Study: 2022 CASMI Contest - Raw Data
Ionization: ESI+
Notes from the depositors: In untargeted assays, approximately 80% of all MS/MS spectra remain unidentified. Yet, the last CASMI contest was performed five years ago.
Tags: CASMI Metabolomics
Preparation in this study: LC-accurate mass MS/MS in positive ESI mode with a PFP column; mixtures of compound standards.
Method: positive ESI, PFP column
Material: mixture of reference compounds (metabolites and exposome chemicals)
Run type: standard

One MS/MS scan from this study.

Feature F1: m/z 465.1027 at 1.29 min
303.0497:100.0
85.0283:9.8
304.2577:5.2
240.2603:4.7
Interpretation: Composition C21H21O12+; not identified further. Likely class: Flavonoids. Estimated probability 0.99.
Assigned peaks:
303.0497: C15H11O7+
85.0283: C4H5O2+
